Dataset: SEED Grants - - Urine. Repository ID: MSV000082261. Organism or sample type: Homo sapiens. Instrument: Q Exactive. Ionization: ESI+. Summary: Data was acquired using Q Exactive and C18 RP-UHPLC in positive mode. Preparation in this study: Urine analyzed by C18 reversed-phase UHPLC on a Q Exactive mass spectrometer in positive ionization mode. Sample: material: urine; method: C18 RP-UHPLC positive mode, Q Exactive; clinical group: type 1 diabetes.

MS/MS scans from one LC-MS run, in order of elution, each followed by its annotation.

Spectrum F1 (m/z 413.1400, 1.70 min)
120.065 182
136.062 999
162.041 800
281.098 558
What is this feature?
Neutral formula C15H20N6O8 ([M+H]+); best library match N6-Threonylcarbamoyladenosine, SMILES CC(O)C(NC(=O)Nc1ncnc2c1ncn2C1OC(CO)C(O)C1O)C(=O)O.
Peak assignments: m/z 120.065 C4H10NO3+ (*NC(C(=O)O)C(C)O) | m/z 136.062 C5H6N5+ protonated adenine | m/z 162.041 C6H4N5O+ | m/z 281.098 C10H13N6O4+ (*n1cnc2c(NC(=O)NC(C(=O)O)C(C)O)ncnc21)

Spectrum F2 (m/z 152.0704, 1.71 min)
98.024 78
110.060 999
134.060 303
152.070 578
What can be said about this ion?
Composition C8H10NO2+; not identified further. (p = 1.00).
Peak assignments: m/z 98.024 C4H4NO2+ | m/z 110.060 C6H8NO+ | m/z 134.060 C8H8NO+ | m/z 152.070 C8H10NO2+ (precursor)

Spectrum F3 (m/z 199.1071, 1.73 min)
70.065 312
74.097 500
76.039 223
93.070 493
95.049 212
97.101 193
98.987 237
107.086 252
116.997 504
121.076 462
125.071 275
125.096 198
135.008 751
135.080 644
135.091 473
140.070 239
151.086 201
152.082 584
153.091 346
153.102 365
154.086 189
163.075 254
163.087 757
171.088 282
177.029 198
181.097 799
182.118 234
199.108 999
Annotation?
Composition C9H15N2O3+; not identified further. (p = 0.93).
Peak assignments: m/z 70.065 C4H8N+ | m/z 74.097 C4H12N+ | m/z 76.039 C2H6NO2+ | m/z 93.070 C7H9+ | m/z 95.049 C6H7O+ | m/z 97.101 C7H13+ | m/z 107.086 C8H11+ | m/z 121.076 C7H9N2+ | m/z 125.071 C6H9N2O+ | m/z 125.096 C8H13O+ | m/z 135.091 C8H11N2+ | m/z 140.070 C7H10NO2+ | m/z 151.086 C8H11N2O+ | m/z 153.102 C8H13N2O+ | m/z 163.087 C9H11N2O+ | m/z 181.097 C9H13N2O2+ | m/z 199.108 C9H15N2O3+ (precursor)

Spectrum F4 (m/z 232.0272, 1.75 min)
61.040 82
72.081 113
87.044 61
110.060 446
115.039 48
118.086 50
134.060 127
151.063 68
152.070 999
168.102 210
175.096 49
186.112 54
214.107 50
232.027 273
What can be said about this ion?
Likely formula C8H9NO5S ([M+H]+, ion C8H10NO5S+). (p = 0.96).
Peak assignments: m/z 87.044 C4H7O2+ | m/z 110.060 C6H8NO+ | m/z 115.039 C5H7O3+ | m/z 134.060 C8H8NO+ | m/z 152.070 C8H10NO2+ | m/z 232.027 C8H10NO5S+ (precursor)
Candidates for C8H9NO5S [M+H]+, with the chance of each: Paracetamol sulfate, CC(=O)Nc1ccc(OS(=O)(=O)O)cc1, p=0.28 | CC(=O)c1cc(N)ccc1OS(=O)(=O)O (in silico), p=0.05 | not listed, p=0.67

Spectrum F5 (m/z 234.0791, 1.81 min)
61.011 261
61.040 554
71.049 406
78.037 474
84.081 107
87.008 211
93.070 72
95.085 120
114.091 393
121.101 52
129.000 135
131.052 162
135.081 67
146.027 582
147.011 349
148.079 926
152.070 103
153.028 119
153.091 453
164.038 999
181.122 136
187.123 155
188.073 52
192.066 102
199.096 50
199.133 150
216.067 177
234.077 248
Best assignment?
Likely formula C9H15NO4S ([M+H]+, ion C9H16NO4S+). Class: Fatty Acyls. (p = 0.94).
Peak assignments: m/z 61.011 C2H5S+ | m/z 71.049 C4H7O+ | m/z 78.037 C2H8NS+ | m/z 84.081 C5H10N+ | m/z 87.008 C3H3O3+ | m/z 93.070 C7H9+ | m/z 95.085 C7H11+ | m/z 114.091 C6H12NO+ | m/z 121.101 C9H13+ | m/z 129.000 C5H5O2S+ | m/z 131.052 C6H11OS+ | m/z 135.081 C9H11O+ | m/z 146.027 C5H8NO2S+ | m/z 147.011 C5H7O3S+ | m/z 148.079 C6H14NOS+ | m/z 152.070 C8H10NO2+ | m/z 153.091 C9H13O2+ | m/z 164.038 C5H10NO3S+ | m/z 234.077 C9H16NO4S+ (precursor)
Candidates for C9H15NO4S [M+H]+, with the chance of each: CC(C)C(=O)NCCSC(=O)CC(=O)O, p=0.26 | CCCC(=O)NCCSC(=O)CC(=O)O (in silico), p=0.03 | not listed, p=0.71

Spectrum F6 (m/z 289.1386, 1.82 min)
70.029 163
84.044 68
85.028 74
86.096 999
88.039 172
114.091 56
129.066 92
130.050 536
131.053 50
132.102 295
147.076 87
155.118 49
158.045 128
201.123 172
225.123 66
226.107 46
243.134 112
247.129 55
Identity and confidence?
Likely formula C12H20N2O6 ([M+H]+, ion C12H21N2O6+). Class: Carboxylic acids and derivatives. (p = 0.99).
Peak assignments: m/z 70.029 C3H4NO+ | m/z 84.044 C4H6NO+ | m/z 85.028 C4H5O2+ | m/z 86.096 C5H12N+ | m/z 88.039 C3H6NO2+ | m/z 114.091 C6H12NO+ | m/z 129.066 C5H9N2O2+ | m/z 130.050 C5H8NO3+ | m/z 132.102 C6H14NO2+ | m/z 147.076 C5H11N2O3+ | m/z 155.118 C8H15N2O+ | m/z 158.045 C6H8NO4+ | m/z 201.123 C9H17N2O3+ | m/z 225.123 C11H17N2O3+ | m/z 226.107 C11H16NO4+ | m/z 243.134 C11H19N2O4+ | m/z 247.129 C10H19N2O5+

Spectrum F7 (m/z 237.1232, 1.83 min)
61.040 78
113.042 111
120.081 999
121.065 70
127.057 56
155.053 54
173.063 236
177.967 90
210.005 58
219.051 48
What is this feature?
Likely formula C12H16N2O3 ([M+H]+, ion C12H17N2O3+). (p = 0.90).
Peak assignments: m/z 120.081 C8H10N+ | m/z 121.065 C8H9O+

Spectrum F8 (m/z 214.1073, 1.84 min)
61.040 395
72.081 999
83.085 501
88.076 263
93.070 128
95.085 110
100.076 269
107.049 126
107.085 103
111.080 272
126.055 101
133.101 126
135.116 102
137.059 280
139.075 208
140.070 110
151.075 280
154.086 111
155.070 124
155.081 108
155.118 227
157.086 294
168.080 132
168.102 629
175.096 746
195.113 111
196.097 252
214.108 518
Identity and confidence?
Composition C10H16NO4+; not identified further. (p = 1.00).
Peak assignments: m/z 72.081 C4H10N+ | m/z 83.085 C6H11+ | m/z 88.076 C4H10NO+ | m/z 93.070 C7H9+ | m/z 95.085 C7H11+ | m/z 100.076 C5H10NO+ | m/z 107.049 C7H7O+ | m/z 107.085 C8H11+ | m/z 111.080 C7H11O+ | m/z 126.055 C6H8NO2+ | m/z 137.059 C8H9O2+ | m/z 139.075 C8H11O2+ | m/z 140.070 C7H10NO2+ | m/z 151.075 C9H11O2+ | m/z 154.086 C8H12NO2+ | m/z 155.070 C8H11O3+ | m/z 157.086 C8H13O3+ | m/z 168.102 C9H14NO2+ | m/z 175.096 C8H15O4+ | m/z 196.097 C10H14NO3+ | m/z 214.108 C10H16NO4+ (precursor)
Candidates for C10H17NO5 [M+H-H2O]+, with the chance of each: Suberyl glycine, O=C(O)CCCCCCC(=O)NCC(=O)O, p=0.30 | not listed, p=0.70
